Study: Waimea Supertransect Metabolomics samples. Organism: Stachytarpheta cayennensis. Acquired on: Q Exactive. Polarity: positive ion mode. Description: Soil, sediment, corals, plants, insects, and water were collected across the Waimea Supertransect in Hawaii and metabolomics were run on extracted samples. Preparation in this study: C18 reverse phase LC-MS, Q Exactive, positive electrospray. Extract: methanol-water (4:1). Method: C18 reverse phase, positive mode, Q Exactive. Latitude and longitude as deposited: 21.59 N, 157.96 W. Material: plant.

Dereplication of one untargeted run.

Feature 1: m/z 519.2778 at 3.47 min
95.0859 <12> [C7H11+]; 104.1073 <24>; 109.1014 <56> [C8H13+]; 119.0857 <48> [C9H11+]; 121.1012 <11> [C9H13+]; 133.1012 <17> [C10H13+]; 135.1168 <100> [C10H15+]; 137.0961 <8> [C9H13O+]; 175.1480 <70> [C13H19+]; 193.1586 <85> [C13H21O+];
195.0650 <8> [C10H11O4+]; 211.1691 <55> [C13H23O2+]; 271.1299 <15>; 475.1926 <16>
Interpretation: C25H43O11+; most likely C25H42O11 as [M+H]+. No structure assigned. Confidence 0.94.

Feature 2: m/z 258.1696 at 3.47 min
93.0702 <7> [C7H9+]; 117.0700 <34> [C9H9+]; 119.0856 <4> [C9H11+]; 135.0804 <23> [C9H11O+]; 145.0646 <36> [C10H9O+]; 149.0960 <12> [C10H13O+]; 163.0750 <4> [C10H11O2+]; 177.0908 <59> [C11H13O2+]; 191.0699 <11>; 195.1014 <100> [C11H15O3+];
255.0538 <5>
Interpretation: C13H24NO4+; most likely C13H20O4 as [M+NH4]+. No structure assigned. Confidence 0.94.

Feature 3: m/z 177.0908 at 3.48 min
91.0546 <21> [C7H7+]; 93.0703 <41> [C7H9+]; 95.0495 <5> [C6H7O+]; 105.0701 <9> [C8H9+]; 115.0544 <14> [C9H7+]; 117.0700 <81> [C9H9+]; 119.0856 <12> [C9H11+]; 121.0648 <22> [C8H9O+]; 135.0803 <28> [C9H11O+]; 145.0646 <20> [C10H9O+];
149.0596 <100> [C9H9O2+]; 149.0958 <13> [C10H13O+]; 177.0905 <9> [precursor]
Interpretation: The ion is C11H13O2+. May be an in-source fragment. Confidence 1.00.

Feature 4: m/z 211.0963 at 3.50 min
79.0548 <25> [C6H7+]; 81.0704 <17>; 97.0651 <8>; 105.0701 <100> [C8H9+]; 107.0493 <17> [C7H7O+]; 125.0597 <46> [C7H9O2+]; 133.0647 <42> [C9H9O+]; 151.0752 <22> [C9H11O2+]; 165.0908 <70> [C10H13O2+]; 193.0859 <11> [C11H13O3+];
211.0962 <15> [precursor]
Interpretation: Level 3: related to the [M+H]+ ion of 1-acetyl-2,4-dimethoxybenzene, COc1ccc(C(C)=O)c(OC)c1, with +CH2O (+30.0106 Da). 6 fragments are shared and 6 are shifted. So [M+H]+ of C11H14O4. The scaffold is a hypothesis.

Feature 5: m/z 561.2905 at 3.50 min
85.0289 <13> [C4H5O2+]; 135.1167 <14> [C10H15+]; 173.1325 <7> [C13H17+]; 199.1485 <5> [C15H19+]; 217.1584 <18> [C15H21O+]; 235.1689 <61> [C15H23O2+]; 253.1794 <100> [C15H25O3+]
Interpretation: C27H45O12+; most likely C27H44O12 as [M+H]+. No structure assigned. Confidence 0.98.

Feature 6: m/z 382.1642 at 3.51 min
174.0911 <12> [C11H12NO+]; 175.0990 <100> [C11H13NO+•]; 176.1068 <37> [C11H14NO+]; 215.0937 <7>; 243.0883 <5>; 266.1535 <23> [C18H20NO+]; 275.1133 <4>; 277.1459 <6>; 294.1479 <7>; 322.1425 <9>;
326.1743 <10> [C20H24NO3+]; 336.1588 <31> [C21H22NO3+]; 354.1694 <22> [C21H24NO4+]; 382.1644 <88> [precursor]
Interpretation: The ion is C22H24NO5+. Confidence 0.99.

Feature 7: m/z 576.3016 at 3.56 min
85.0289 <100> [C4H5O2+]; 97.0288 <25> [C5H5O2+]; 105.0701 <31> [C8H9+]; 129.0546 <46> [C6H9O3+]; 131.0856 <48> [C10H11+]; 145.1011 <83> [C11H13+]; 157.1010 <27> [C12H13+]; 159.1165 <26> [C12H15+]; 175.1115 <27> [C12H15O+]; 175.1479 <28> [C13H19+];
187.1481 <47> [C14H19+]; 197.1323 <37> [C15H17+]; 215.1430 <73> [C15H19O+]; 233.1533 <84> [C15H21O2+]
Interpretation: C27H46NO12+; most likely C27H42O12 as [M+NH4]+. No structure assigned. Confidence 0.98.

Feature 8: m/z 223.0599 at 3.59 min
103.0545 <13> [C8H7+]; 119.0855 <11>; 131.0491 <71> [C9H7O+]; 135.0440 <27> [C8H7O2+]; 159.0439 <40> [C10H7O2+]; 161.1322 <10>; 163.0388 <56> [C9H7O3+]; 175.0392 <10> [C10H7O3+]; 177.0545 <100> [C10H9O3+]; 190.0623 <41>;
191.0338 <41> [C10H7O4+]; 191.0700 <57>; 205.0493 <27> [C11H9O4+]; 223.0602 <21> [precursor]
Interpretation: C11H11O5+; most likely C11H10O5 as [M+H]+. No structure assigned. Confidence 0.78.

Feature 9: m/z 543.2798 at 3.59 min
85.0288 <7> [C4H5O2+]; 107.0858 <6> [C8H11+]; 119.0856 <5> [C9H11+]; 147.1165 <4> [C11H15+]; 159.1166 <43> [C12H15+]; 173.1323 <4> [C13H17+]; 175.1479 <10> [C13H19+]; 177.1271 <100> [C12H17O+]; 199.1479 <5> [C15H19+]; 217.1584 <25> [C15H21O+];
235.1688 <17> [C15H23O2+]
Interpretation: The ion is C27H43O11+. Confidence 0.99.

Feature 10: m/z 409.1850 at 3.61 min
97.0288 <32> [C5H5O2+]; 131.0856 <17> [C10H11+]; 143.0855 <16> [C11H11+]; 145.1010 <31> [C11H13+]; 157.1008 <19> [C12H13+]; 173.0958 <21> [C12H13O+]; 185.1321 <25> [C14H17+]; 187.1114 <18> [C13H15O+]; 187.1480 <34> [C14H19+]; 201.1272 <62> [C14H17O+];
213.1272 <45> [C15H17O+]; 215.1428 <100> [C15H19O+]; 231.1376 <53> [C15H19O2+]; 249.1484 <21> [C15H21O3+]
Interpretation: The ion is C21H29O8+. Confidence 0.96.

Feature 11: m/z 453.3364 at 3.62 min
95.0859 <21> [C7H11+]; 107.0858 <25> [C8H11+]; 109.1015 <19> [C8H13+]; 119.0857 <29> [C9H11+]; 121.1012 <20> [C9H13+]; 133.1011 <28> [C10H13+]; 135.1167 <21> [C10H15+]; 145.1010 <30> [C11H13+]; 147.1167 <23> [C11H15+]; 159.1167 <26> [C12H15+];
175.1481 <28> [C13H19+]; 187.1480 <61> [C14H19+]; 201.1638 <34> [C15H21+]; 205.1585 <100> [C14H21O+]
Interpretation: The ion is C30H45O3+. Confidence 1.00.

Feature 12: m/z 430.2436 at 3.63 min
85.0289 <35> [C4H5O2+]; 97.0288 <38> [C5H5O2+]; 131.0855 <53> [C10H11+]; 145.1010 <100> [C11H13+]; 157.1009 <46> [C12H13+]; 159.1166 <44> [C12H15+]; 171.1167 <31> [C13H15+]; 173.1323 <80> [C13H17+]; 187.1479 <60> [C14H19+]; 197.1323 <30> [C15H17+];
199.1480 <36> [C15H19+]; 215.1428 <53> [C15H19O+]; 233.1532 <59> [C15H21O2+]; 398.1314 <39>
Interpretation: C21H36NO8+; most likely C21H32O8 as [M+NH4]+. No structure assigned. Confidence 0.97.

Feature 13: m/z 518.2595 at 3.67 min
85.0288 <35> [C4H5O2+]; 104.1073 <100>; 105.0701 <24> [C8H9+]; 127.0390 <35> [C6H7O3+]; 143.0854 <28> [C11H11+]; 145.1010 <31> [C11H13+]; 157.1010 <41> [C12H13+]; 159.1168 <35> [C12H15+]; 171.1165 <28> [C13H15+]; 173.1321 <41> [C13H17+];
189.1636 <24> [C14H21+]; 199.1478 <80> [C15H19+]; 217.1586 <98> [C15H21O+]; 235.1690 <39> [C15H23O2+]
Interpretation: The ion is C24H40NO11+. Confidence 0.99.

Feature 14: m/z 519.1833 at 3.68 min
137.0595 <100> [C8H9O2+]; 161.0594 <17> [C10H9O2+]; 163.0750 <21> [C10H11O2+]; 191.0700 <18> [C11H11O3+]; 195.0649 <42> [C10H11O4+]; 217.0853 <19> [C13H13O3+]; 261.0905 <19> [C18H13O2+]; 277.0853 <21> [C18H13O3+]; 289.0853 <34>; 307.0958 <52> [C19H15O4+];
309.1114 <21> [C19H17O4+]; 321.1116 <56> [C20H17O4+]; 327.1219 <36> [C19H19O5+]; 339.1221 <26> [C20H19O5+]
Interpretation: The ion is C26H31O11+. Confidence 0.98.

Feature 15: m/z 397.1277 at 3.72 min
119.0856 <7> [C9H11+]; 131.0491 <6> [C9H7O+]; 159.0440 <47> [C10H7O2+]; 159.1166 <11> [C12H15+]; 175.0389 <6> [C10H7O3+]; 177.1273 <12>; 189.0545 <48> [C11H9O3+]; 190.0623 <18> [C11H10O3+•]; 191.0701 <100> [C11H11O3+]; 217.1586 <8>;
235.1690 <9>; 365.1012 <10> [C21H17O6+]; 397.1255 <15> [precursor]
Interpretation: The ion is C22H21O7+. Confidence 0.97.

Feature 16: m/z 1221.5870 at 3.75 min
83.0496 <42> [C5H7O+]; 85.0289 <100> [C4H5O2+]; 95.0494 <24> [C6H7O+]; 97.0287 <55> [C5H5O2+]; 111.0443 <66> [C6H7O2+]; 115.0391 <25> [C5H7O3+]; 129.0548 <37> [C6H9O3+]; 145.1011 <28> [C11H13+]; 187.1478 <71> [C14H19+]; 201.1633 <39> [C15H21+];
203.1428 <56> [C14H19O+]; 225.0756 <27> [C11H13O5+]; 449.3039 <24> [C30H41O3+]; 467.3138 <23>
Interpretation: The ion is C58H93O27+. Confidence 0.99.

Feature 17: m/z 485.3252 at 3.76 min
95.0859 <30> [C7H11+]; 107.0857 <24> [C8H11+]; 119.0856 <40> [C9H11+]; 121.1012 <20> [C9H13+]; 133.1011 <28> [C10H13+]; 145.1010 <52> [C11H13+]; 159.1166 <33> [C12H15+]; 173.1323 <23> [C13H17+]; 185.1323 <18> [C14H17+]; 187.1479 <100> [C14H19+];
199.1478 <21> [C15H19+]; 201.1635 <70> [C15H21+]; 203.1429 <46> [C14H19O+]; 229.0468 <33>
Interpretation: The ion is C30H45O5+. Likely class: Prenol lipids. Confidence 1.00.

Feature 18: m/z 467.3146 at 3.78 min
95.0859 <54> [C7H11+]; 107.0858 <49> [C8H11+]; 119.0857 <68> [C9H11+]; 133.1010 <42> [C10H13+]; 145.1010 <67> [C11H13+]; 157.1011 <39> [C12H13+]; 159.1167 <62> [C12H15+]; 173.1323 <43> [C13H17+]; 175.1478 <42> [C13H19+]; 185.1322 <41> [C14H17+];
187.1481 <100> [C14H19+]; 201.1635 <88> [C15H21+]; 203.1430 <48>; 467.3149 <43> [precursor]
Interpretation: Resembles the [M+H-H2O]+ spectrum of Asiatic Acid (CC1CCC2(C(=O)O)CCC3(C)C(=CCC4C5(C)CC(O)C(O)C(C)(CO)C5CCC43C)C2C1C, m/z 471.3469); the precursor differs by -H4. 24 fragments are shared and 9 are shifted. That gives C30H43O4+. The formula is firmer than the structure. Possibly an in-source product of 16.

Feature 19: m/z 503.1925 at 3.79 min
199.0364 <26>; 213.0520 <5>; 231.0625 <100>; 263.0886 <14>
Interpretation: No confident match or formula.

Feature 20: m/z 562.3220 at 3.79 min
83.0498 <9> [C5H7O+]; 85.0289 <100> [C4H5O2+]; 95.0859 <9> [C7H11+]; 111.0442 <8> [C6H7O2+]; 119.0855 <11> [C9H11+]; 129.0547 <48> [C6H9O3+]; 147.0652 <11> [C6H11O4+]; 159.1167 <28> [C12H15+]; 173.1324 <25> [C13H17+]; 175.1479 <26> [C13H19+];
193.1583 <15> [C13H21O+]; 201.1636 <30> [C15H21+]; 203.1796 <8> [C15H23+]; 219.1741 <60> [C15H23O+]
Interpretation: C27H48NO11+; most likely C27H44O11 as [M+NH4]+. No structure assigned. Confidence 0.99.

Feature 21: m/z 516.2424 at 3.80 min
85.0289 <76> [C4H5O2+]; 97.0287 <43> [C5H5O2+]; 105.0185 <34> [C3H5O4+]; 109.0287 <51> [C6H5O2+]; 127.0391 <86> [C6H7O3+]; 131.0856 <62> [C10H11+]; 145.1011 <98> [C11H13+]; 157.1010 <39> [C12H13+]; 159.1165 <38> [C12H15+]; 187.1481 <52> [C14H19+];
197.1324 <44> [C15H17+]; 203.1429 <40> [C14H19O+]; 215.1429 <100> [C15H19O+]; 233.1534 <84> [C15H21O2+]
Interpretation: C24H38NO11+; most likely C24H34O11 as [M+NH4]+. No structure assigned. Confidence 0.96.

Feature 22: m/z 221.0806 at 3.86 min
105.0701 <6> [C8H9+]; 119.0856 <3> [C9H11+]; 133.0648 <4> [C9H9O+]; 147.0439 <3> [C9H7O2+]; 149.0959 <4> [C10H13O+]; 161.0595 <30> [C10H9O2+]; 162.0673 <11> [C10H10O2+•]; 165.0909 <7> [C10H13O2+]; 189.0544 <31> [C11H9O3+]; 190.0623 <3> [C11H10O3+•];
191.0336 <2> [C10H7O4+]; 193.0858 <5> [C11H13O3+]; 206.0572 <4> [C11H10O4+•]; 221.0806 <100> [precursor]
Interpretation: The ion is C12H13O4+. Confidence 1.00.

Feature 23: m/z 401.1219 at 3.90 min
159.0440 <37> [C10H7O2+]; 175.0389 <22> [C10H7O3+]; 176.0465 <12> [C10H8O3+•]; 177.0541 <14> [C10H9O3+]; 189.0546 <22> [C11H9O3+]; 190.0623 <15> [C11H10O3+•]; 191.0702 <100> [C11H11O3+]; 193.0494 <11> [C10H9O4+]; 305.0801 <18> [C19H13O4+]; 323.0911 <12> [C19H15O5+];
351.0849 <10>; 365.1019 <37> [C21H17O6+]; 383.1128 <31> [C21H19O7+]; 401.1213 <12> [precursor]
Interpretation: The ion is C21H21O8+. Confidence 0.99.

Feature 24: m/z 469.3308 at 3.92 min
95.0859 <60> [C7H11+]; 119.0856 <84> [C9H11+]; 121.1012 <61> [C9H13+]; 133.1011 <69> [C10H13+]; 145.1010 <59> [C11H13+]; 159.1166 <87> [C12H15+]; 177.1636 <61> [C13H21+]; 187.1479 <100> [C14H19+]; 189.1635 <91> [C14H21+]; 199.1477 <53> [C15H19+];
201.1635 <64> [C15H21+]; 203.1429 <53> [C14H19O+]; 203.1792 <71> [C15H23+]; 217.1584 <54> [C15H21O+]
Interpretation: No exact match. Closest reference: Asiatic Acid, CC1CCC2(C(=O)O)CCC3(C)C(=CCC4C5(C)CC(O)C(O)C(C)(CO)C5CCC43C)C2C1C ([M+H-H2O]+ 471.3469), shifted by -2.0157 (-H2). (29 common, 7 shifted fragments) That gives C30H45O4+. Treat the relationship as a lead only.

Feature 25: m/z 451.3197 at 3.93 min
95.0859 <52> [C7H11+]; 107.0858 <52> [C8H11+]; 119.0856 <84> [C9H11+]; 133.1012 <60> [C10H13+]; 145.1011 <70> [C11H13+]; 159.1167 <74> [C12H15+]; 175.1480 <67> [C13H19+]; 187.1479 <80> [C14H19+]; 189.1636 <56> [C14H21+]; 199.1479 <68> [C15H19+];
201.1636 <73> [C15H21+]; 405.3148 <90> [C29H41O+]; 433.3096 <68> [C30H41O2+]; 451.3199 <100> [precursor]
Interpretation: The ion is C30H43O3+. May be an in-source fragment. Confidence 1.00.

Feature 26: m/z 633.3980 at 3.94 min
85.0289 <100>; 119.0856 <46> [C9H11+]; 121.1013 <45> [C9H13+]; 133.1010 <56> [C10H13+]; 145.1009 <45> [C11H13+]; 159.1166 <74> [C12H15+]; 173.1325 <47> [C13H17+]; 187.1482 <58> [C14H19+]; 189.1638 <63> [C14H21+]; 199.1477 <48> [C15H19+];
201.1637 <68> [C15H21+]; 203.1791 <47> [C15H23+]; 405.3150 <54> [C29H41O+]; 451.3205 <56> [C30H43O3+]
Interpretation: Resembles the [M+H]+ spectrum of 3-(Hexopyranosyloxy)-2,6,23-trihydroxyolean-12-en-28-oic acid (CC1(C)CCC2(C(=O)O)CCC3(C)C(=CCC4C5(C)CC(O)C(OC6OC(CO)C(O)C(O)C6O)C(C)(CO)C5C(O)CC43C)C2C1, m/z 667.4052); the precursor differs by -H2O2. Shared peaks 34, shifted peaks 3. That gives C36H56O9 ([M+H]+). Treat the relationship as a lead only.

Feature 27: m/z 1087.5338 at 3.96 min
83.0496 <56> [C5H7O+]; 85.0289 <100> [C4H5O2+]; 97.0289 <52> [C5H5O2+]; 107.0857 <29> [C8H11+]; 111.0442 <58> [C6H7O2+]; 129.0548 <48> [C6H9O3+]; 133.1011 <30> [C10H13+]; 159.1169 <32> [C12H15+]; 175.1479 <31> [C13H19+]; 187.1481 <50> [C14H19+];
201.1641 <26> [C15H21+]; 205.1585 <75> [C14H21O+]; 435.3248 <37> [C30H43O2+]; 453.3385 <26>
Interpretation: The ion is C53H83O23+. Confidence 0.98.

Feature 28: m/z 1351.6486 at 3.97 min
83.0497 <71> [C5H7O+]; 85.0289 <98> [C4H5O2+]; 97.0288 <55> [C5H5O2+]; 111.0443 <100> [C6H7O2+]; 115.0390 <23> [C5H7O3+]; 129.0546 <51> [C6H9O3+]; 153.0547 <21> [C8H9O3+]; 189.1639 <21> [C14H21+]; 225.0756 <30> [C11H13O5+]; 239.0914 <41> [C12H15O5+];
279.1070 <21> [C11H19O8+]; 293.1224 <32> [C12H21O8+]; 451.3196 <32> [C30H43O3+]; 469.3318 <28> [C30H45O4+]
Interpretation: The ion is C64H103O30+. Confidence 0.92.

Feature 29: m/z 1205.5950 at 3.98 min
83.0497 <53> [C5H7O+]; 85.0289 <100> [C4H5O2+]; 97.0288 <61> [C5H5O2+]; 111.0443 <83> [C6H7O2+]; 115.0393 <28> [C5H7O3+]; 129.0546 <41> [C6H9O3+]; 187.1476 <20> [C14H19+]; 189.1636 <22> [C14H21+]; 199.1481 <22> [C15H19+]; 225.0750 <26> [C11H13O5+];
239.0903 <22>; 279.1086 <19> [C11H19O8+]; 405.3156 <32> [C29H41O+]; 451.3224 <35>
Interpretation: The ion is C58H93O26+. Confidence 1.00.

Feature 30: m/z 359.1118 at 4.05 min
159.0440 <6> [C10H7O2+]; 189.0543 <6> [C11H9O3+]; 190.0624 <10> [C11H10O3+•]; 191.0699 <12> [C11H11O3+]; 207.0438 <5>; 235.0388 <11>; 239.0700 <10> [C15H11O3+]; 252.0404 <5>; 263.0334 <7>; 267.0648 <26> [C16H11O4+];
295.0596 <61> [C17H11O5+]; 311.0533 <5>; 312.0625 <8>; 327.0858 <100> [C18H15O6+]
Interpretation: C19H19O7+; most likely C19H18O7 as [M+H]+. No structure assigned. Confidence 0.96.
